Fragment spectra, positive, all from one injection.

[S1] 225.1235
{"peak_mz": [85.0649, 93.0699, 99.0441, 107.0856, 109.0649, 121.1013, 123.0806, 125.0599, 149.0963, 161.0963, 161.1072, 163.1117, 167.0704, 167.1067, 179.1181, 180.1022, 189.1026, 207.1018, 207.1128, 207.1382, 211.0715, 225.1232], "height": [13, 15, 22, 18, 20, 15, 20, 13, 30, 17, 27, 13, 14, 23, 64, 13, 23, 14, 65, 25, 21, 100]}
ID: Likely formula C11H16N2O3 ([M+H]+, ion C11H17N2O3+). RT 2.2 min.
Annotated peaks: 85.0649 C5H9O+; 93.0699 C7H9+; 99.0441 C5H7O2+; 107.0856 C8H11+; 109.0649 C7H9O+; 121.1013 C9H13+; 123.0806 C8H11O+; 125.0599 C7H9O2+; 149.0963 C10H13O+; 161.1072 C10H13N2+; 167.0704 C9H11O3+; 167.1067 C10H15O2+; 179.1181 C10H15N2O+; 180.1022 C10H14NO2+; 189.1026 C11H13N2O+; 207.1128 C11H15N2O2+; 225.1232 C11H17N2O3+ (precursor)

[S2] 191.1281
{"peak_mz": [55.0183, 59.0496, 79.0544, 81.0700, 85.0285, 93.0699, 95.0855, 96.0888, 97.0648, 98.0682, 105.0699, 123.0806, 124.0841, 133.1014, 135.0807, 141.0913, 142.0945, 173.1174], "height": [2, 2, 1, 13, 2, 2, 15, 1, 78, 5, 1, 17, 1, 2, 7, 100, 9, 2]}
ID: Likely formula C9H18O4 ([M+H]+, ion C9H19O4+). RT 2.2 min.
Structure candidates for C9H18O4 [M+H]+, most likely first: 2-(methoxymethyl)-4,6-dimethyloxane-3,5-diol, COCC1OC(C)C(O)C(C)C1O 0.04; methyl (6S)-6,8-dihydroxyoctanoate, COC(=O)CCCCC(O)CCO 0.04; 2-(methoxymethyl)-5,6-dimethyloxane-3,4-diol, COCC1OC(C)C(C)C(O)C1O 0.04; something else 0.88
Annotated peaks: 81.0700 C6H9+; 95.0855 C7H11+; 97.0648 C6H9O+; 123.0806 C8H11O+; 141.0913 C8H13O2+

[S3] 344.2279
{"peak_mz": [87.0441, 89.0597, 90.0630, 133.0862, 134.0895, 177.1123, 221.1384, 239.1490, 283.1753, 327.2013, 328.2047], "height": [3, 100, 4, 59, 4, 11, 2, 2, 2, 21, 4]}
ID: [M+NH4]+ of C14H30O8: heptaethylene glycol, OCCOCCOCCOCCOCCOCCOCCO, or an isomer much like it. Class: Organooxygen compounds. RT 2.2 min.
Structure candidates for C14H30O8 [M+NH4]+, most likely first: heptaethylene glycol, OCCOCCOCCOCCOCCOCCOCCO 0.48; something else 0.52
Annotated peaks: 89.0597 C4H9O2+; 133.0862 C6H13O3+; 177.1123 C8H17O4+; 327.2013 C14H31O8+

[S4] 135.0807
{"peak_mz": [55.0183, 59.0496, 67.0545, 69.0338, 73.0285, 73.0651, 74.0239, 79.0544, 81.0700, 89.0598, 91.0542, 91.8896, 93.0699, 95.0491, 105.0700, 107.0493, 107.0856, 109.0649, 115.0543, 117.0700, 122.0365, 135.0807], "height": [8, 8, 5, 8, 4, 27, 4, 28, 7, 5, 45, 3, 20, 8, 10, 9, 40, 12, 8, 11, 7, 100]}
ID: Composition C9H11O+; not identified further. RT 2.2 min.
Annotated peaks: 55.0183 C3H3O+; 59.0496 C3H7O+; 67.0545 C5H7+; 69.0338 C4H5O+; 79.0544 C6H7+; 81.0700 C6H9+; 91.0542 C7H7+; 93.0699 C7H9+; 95.0491 C6H7O+; 105.0700 C8H9+; 107.0493 C7H7O+; 107.0856 C8H11+; 109.0649 C7H9O+; 117.0700 C9H9+; 135.0807 C9H11O+ (precursor)

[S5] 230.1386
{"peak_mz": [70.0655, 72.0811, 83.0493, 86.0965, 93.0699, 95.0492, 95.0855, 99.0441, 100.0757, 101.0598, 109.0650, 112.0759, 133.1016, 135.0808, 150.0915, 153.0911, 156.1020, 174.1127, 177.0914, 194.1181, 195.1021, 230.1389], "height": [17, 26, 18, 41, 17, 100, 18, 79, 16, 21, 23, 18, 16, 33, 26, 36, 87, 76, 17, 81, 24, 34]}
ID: Composition C11H20NO4+; not identified further. RT 2.2 min.
Annotated peaks: 70.0655 C4H8N+; 72.0811 C4H10N+; 83.0493 C5H7O+; 86.0965 C5H12N+; 93.0699 C7H9+; 95.0492 C6H7O+; 95.0855 C7H11+; 99.0441 C5H7O2+; 100.0757 C5H10NO+; 101.0598 C5H9O2+; 109.0650 C7H9O+; 112.0759 C6H10NO+; 133.1016 C10H13+; 135.0808 C9H11O+; 150.0915 C9H12NO+; 153.0911 C9H13O2+; 156.1020 C8H14NO2+; 174.1127 C8H16NO3+; 177.0914 C11H13O2+; 194.1181 C11H16NO2+; 195.1021 C11H15O3+; 230.1389 C11H20NO4+ (precursor)

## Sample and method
Species: Homo sapiens
Mass spectrometer: Q Exactive
Study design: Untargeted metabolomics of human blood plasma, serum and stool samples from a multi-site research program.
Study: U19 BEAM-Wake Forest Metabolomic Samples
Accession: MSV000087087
